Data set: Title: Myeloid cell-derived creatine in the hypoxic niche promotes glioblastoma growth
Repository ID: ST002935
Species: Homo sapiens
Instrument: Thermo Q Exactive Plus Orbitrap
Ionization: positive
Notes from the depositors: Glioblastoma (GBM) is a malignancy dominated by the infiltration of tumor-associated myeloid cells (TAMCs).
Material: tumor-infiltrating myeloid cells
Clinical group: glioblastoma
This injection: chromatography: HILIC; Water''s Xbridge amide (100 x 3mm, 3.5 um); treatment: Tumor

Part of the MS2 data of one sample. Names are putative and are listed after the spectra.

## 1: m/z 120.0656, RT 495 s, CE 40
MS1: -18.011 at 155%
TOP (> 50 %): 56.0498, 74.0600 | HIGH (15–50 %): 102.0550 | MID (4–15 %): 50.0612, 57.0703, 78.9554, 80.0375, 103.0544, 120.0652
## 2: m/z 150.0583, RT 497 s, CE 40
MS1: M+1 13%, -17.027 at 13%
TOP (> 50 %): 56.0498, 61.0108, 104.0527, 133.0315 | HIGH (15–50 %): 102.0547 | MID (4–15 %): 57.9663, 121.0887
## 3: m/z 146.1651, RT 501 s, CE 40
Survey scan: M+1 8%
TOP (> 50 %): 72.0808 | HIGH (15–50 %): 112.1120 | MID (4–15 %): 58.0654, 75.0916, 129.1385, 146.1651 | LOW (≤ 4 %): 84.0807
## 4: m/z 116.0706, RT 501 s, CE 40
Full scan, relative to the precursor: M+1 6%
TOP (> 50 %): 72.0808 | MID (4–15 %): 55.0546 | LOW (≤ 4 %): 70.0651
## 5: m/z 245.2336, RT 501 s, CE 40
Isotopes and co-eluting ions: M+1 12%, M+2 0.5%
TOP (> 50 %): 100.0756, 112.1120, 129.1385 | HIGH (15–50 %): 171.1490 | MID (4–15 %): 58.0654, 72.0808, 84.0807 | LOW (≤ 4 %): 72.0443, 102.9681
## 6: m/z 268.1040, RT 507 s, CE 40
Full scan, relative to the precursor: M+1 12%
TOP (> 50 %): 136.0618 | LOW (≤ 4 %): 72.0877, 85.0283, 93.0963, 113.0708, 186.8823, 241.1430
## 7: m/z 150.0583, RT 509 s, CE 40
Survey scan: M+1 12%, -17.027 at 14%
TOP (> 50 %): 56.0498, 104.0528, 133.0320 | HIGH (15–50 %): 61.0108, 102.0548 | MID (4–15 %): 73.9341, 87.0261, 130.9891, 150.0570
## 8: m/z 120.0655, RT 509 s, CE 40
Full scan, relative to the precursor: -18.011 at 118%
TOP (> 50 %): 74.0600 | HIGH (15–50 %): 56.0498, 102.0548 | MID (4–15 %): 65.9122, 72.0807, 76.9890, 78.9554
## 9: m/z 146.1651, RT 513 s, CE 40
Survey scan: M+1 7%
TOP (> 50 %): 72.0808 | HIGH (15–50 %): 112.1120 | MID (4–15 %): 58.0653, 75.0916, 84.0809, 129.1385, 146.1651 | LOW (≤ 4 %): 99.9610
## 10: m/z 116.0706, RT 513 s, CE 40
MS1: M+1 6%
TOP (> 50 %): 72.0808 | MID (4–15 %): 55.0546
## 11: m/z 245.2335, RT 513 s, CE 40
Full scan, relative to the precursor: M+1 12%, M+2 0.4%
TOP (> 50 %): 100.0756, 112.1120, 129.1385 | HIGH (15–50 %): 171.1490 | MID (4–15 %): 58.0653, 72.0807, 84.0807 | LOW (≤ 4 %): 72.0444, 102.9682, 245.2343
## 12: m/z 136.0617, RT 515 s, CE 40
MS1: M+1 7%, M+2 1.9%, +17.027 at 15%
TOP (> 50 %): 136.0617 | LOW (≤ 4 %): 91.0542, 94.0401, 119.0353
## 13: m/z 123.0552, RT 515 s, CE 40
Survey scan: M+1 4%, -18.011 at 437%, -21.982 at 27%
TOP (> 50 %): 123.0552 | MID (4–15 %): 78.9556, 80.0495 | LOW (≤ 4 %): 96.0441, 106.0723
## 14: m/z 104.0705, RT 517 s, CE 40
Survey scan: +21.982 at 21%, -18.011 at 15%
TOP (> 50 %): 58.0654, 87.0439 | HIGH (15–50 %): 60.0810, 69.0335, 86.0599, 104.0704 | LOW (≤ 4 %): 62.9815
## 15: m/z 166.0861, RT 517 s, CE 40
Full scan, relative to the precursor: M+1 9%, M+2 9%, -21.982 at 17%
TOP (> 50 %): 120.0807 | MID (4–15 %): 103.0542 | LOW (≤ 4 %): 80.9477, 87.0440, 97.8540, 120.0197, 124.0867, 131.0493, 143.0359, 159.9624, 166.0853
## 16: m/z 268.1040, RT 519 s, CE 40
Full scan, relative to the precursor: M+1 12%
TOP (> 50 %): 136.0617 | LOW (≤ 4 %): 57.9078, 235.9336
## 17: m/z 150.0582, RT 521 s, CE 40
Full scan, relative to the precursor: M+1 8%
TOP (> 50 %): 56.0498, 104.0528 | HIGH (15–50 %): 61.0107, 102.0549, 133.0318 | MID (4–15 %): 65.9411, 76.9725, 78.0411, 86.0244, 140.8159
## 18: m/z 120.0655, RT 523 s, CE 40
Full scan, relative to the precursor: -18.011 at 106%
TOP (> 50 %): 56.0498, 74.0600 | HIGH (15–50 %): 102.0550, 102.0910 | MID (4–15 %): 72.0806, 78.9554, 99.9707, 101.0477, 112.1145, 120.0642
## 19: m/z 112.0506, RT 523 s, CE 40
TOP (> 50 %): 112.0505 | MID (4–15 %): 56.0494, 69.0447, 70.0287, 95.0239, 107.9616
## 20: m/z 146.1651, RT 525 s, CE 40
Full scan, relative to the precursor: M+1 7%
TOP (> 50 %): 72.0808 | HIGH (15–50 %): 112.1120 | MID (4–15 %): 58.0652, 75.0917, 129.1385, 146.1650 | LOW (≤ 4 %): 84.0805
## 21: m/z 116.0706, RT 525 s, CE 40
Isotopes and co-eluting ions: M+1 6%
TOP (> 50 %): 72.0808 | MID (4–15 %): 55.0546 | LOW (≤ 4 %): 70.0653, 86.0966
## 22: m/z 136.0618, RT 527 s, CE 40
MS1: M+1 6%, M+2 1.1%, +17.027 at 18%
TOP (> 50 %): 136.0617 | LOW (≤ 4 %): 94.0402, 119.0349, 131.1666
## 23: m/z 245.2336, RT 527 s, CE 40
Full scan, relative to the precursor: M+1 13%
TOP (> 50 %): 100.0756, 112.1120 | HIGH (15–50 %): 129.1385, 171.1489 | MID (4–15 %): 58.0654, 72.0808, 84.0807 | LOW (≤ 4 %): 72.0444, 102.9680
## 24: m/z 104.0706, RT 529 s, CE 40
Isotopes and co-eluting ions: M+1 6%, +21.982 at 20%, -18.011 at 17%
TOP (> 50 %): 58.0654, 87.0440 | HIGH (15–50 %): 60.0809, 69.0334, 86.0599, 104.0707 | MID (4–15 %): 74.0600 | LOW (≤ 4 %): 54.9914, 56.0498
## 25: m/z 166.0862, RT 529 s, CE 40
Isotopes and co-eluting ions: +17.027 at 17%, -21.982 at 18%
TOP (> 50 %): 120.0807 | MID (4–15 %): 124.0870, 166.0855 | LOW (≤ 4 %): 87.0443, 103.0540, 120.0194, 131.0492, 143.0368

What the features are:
1 (120.0656): Ion C4H10NO3+, likely [M+H]+ of C4H9NO3; structure open. Likely class: Carboxylic acids and derivatives.
Candidates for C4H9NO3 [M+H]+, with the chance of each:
- 16% threonine, CC(O)C(N)C(=O)O
- 84% other
2 (150.0583): Putatively Methionine (C5H11NO2S, [M+H]+): CSCCC(N)C(=O)O. Compound class: Carboxylic acids and derivatives.
3 (146.1651): C7H19N3, seen as [M+H]+. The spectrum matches spermidine, NCCCCNCCCN (MSI level 2). Class: Organic nitrogen compounds > Organonitrogen compounds.
4 (116.0706): Assigned ions: 72.0808 C4H10N+, 55.0546 C4H7+. The ion is C5H10NO2+. Estimated probability 1.00.
5 (245.2336): [M+H]+ of N1-acetylspermine (C12H28N4O); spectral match. CC(=O)NCCCNCCCCNCCCN. (Carboxylic acids and derivatives)
6 (268.1040): The ion is C10H14N5O4+.
Candidates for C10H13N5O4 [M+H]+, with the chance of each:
- 14% 2-(hydroxymethyl)-5-(2-imino-1H-purin-9-yl)oxolane-3,4-diol, N=c1nc2c(c[nH]1)ncn2C1OC(CO)C(O)C1O
- 8% Adenosine, Nc1ncnc2c1ncn2C1OC(CO)C(O)C1O
- 5% 2-(6-aminopurin-9-yl)oxane-3,4,5-triol, Nc1ncnc2c1ncn2C1OCC(O)C(O)C1O
- 73% other
7 (150.0583): Methionine, C5H11NO2S, [M+H]+, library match (level 2). SMILES C(=O)(O)C(N)CCSC. Belongs to Organic acids and derivatives / Carboxylic acids and derivatives.
8 (120.0655): Main product ions: 102.0548 C4H8NO2+, 74.0600 C3H8NO+, 56.0498 C3H6N+. Ion C4H10NO3+, likely [M+H]+ of C4H9NO3; structure open. Likely class: Carboxylic acids and derivatives. Estimated probability 0.99.
Candidates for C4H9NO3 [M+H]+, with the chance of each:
- 16% threonine, CC(O)C(N)C(=O)O
- 84% other
9 (146.1651): Fragment formulas: 129.1385 C7H17N2+, 75.0916 C3H11N2+, 72.0808 C4H10N+, 58.0653 C3H8N+. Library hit: spermidine; C7H19N3; [M+H]+; NCCCCNCCCN. Isomers are not excluded. Compound class: Organic nitrogen compounds > Organonitrogen compounds.
10 (116.0706): The ion is C5H10NO2+.
11 (245.2335): Level 2: N1-acetylspermine | C12H28N4O | [M+H]+ | O=C(C)NCCCNCCCCNCCCN. Compound class: Organic acids and derivatives / Carboxylic acids and derivatives.
12 (136.0617): Assigned ions: 119.0353 C5H3N4+, 94.0401 C4H4N3+. The ion is C5H6N5+. Likely class: Imidazopyrimidines. Estimated probability 1.00.
13 (123.0552): Assigned ions: 96.0441 C5H6NO+, 80.0495 C5H6N+. Ion C6H7N2O+, likely [M+H]+ of C6H6N2O; structure open. Estimated probability 0.97.
Candidates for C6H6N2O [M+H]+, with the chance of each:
- 30% Nicotinamide, NC(=O)c1cccnc1
- 30% Isonicotinamide, NC(=O)c1ccncc1
- 40% other
14 (104.0705): Peaks explained: 87.0439 C4H7O2+, 86.0599 C4H8NO+, 69.0335 C4H5O+, 60.0810 C3H10N+, 58.0654 C3H8N+. Ion C4H10NO2+, likely [M+H]+ of C4H9NO2; structure open. Estimated probability 0.88.
15 (166.0861): C9H11NO2, seen as [M+H]+; assigned to Phenylalanine, NC(Cc1ccccc1)C(=O)O. Likely class: Carboxylic acids and derivatives.
Candidates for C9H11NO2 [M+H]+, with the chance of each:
- 93% Phenylalanine, NC(Cc1ccccc1)C(=O)O
- 7% other
16 (268.1040): The ion is C10H14N5O4+. Estimated probability 0.98.
Candidates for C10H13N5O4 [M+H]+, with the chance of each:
- 14% 2-(hydroxymethyl)-5-(2-imino-1H-purin-9-yl)oxolane-3,4-diol, N=c1nc2c(c[nH]1)ncn2C1OC(CO)C(O)C1O
- 8% Adenosine, Nc1ncnc2c1ncn2C1OC(CO)C(O)C1O
- 4% 2-(6-aminopurin-9-yl)oxane-3,4,5-triol, Nc1ncnc2c1ncn2C1OCC(O)C(O)C1O
- 74% other
17 (150.0582): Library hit: Methionine; C5H11NO2S; [M+H]+; CSCCC(N)C(=O)O. Class: Organic acids and derivatives > Carboxylic acids and derivatives.
18 (120.0655): Fragments: 102.0550 C4H8NO2+, 74.0600 C3H8NO+, 56.0498 C3H6N+. Ion C4H10NO3+, likely [M+H]+ of C4H9NO3; structure open. Likely class: Carboxylic acids and derivatives. Estimated probability 0.98.
Candidates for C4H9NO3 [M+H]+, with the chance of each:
- 16% threonine, CC(O)C(N)C(=O)O
- 84% other
19 (112.0506): Ion C4H6N3O+, likely [M+H]+ of C4H5N3O; structure open.
Candidates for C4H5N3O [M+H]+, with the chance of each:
- 36% Cytosine, N=c1ccnc(O)[nH]1
- 7% Imexon, NC1=NC(=O)N2CC12
- 57% other
20 (146.1651): C7H19N3, seen as [M+H]+. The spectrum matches spermidine, NCCCCNCCCN (MSI level 2). Class: Organic nitrogen compounds > Organonitrogen compounds.
21 (116.0706): The ion is C5H10NO2+.
22 (136.0618): The ion is C5H6N5+.
23 (245.2336): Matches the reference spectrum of N1-acetylspermine. Formula C12H28N4O, ion [M+H]+, structure CC(=O)NCCCNCCCCNCCCN. Belongs to Organic acids and derivatives / Carboxylic acids and derivatives.
24 (104.0706): Fragment formulas: 87.0440 C4H7O2+, 86.0599 C4H8NO+, 74.0600 C3H8NO+, 69.0334 C4H5O+, 60.0809 C3H10N+, 58.0654 C3H8N+. Ion C4H10NO2+, likely [M+H]+ of C4H9NO2; structure open. Estimated probability 0.88.
25 (166.0862): C9H11NO2, seen as [M+H]+; assigned to Phenylalanine, NC(Cc1ccccc1)C(=O)O. Likely class: Carboxylic acids and derivatives.
Candidates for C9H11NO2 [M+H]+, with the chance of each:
- 93% Phenylalanine, NC(Cc1ccccc1)C(=O)O
- 7% other
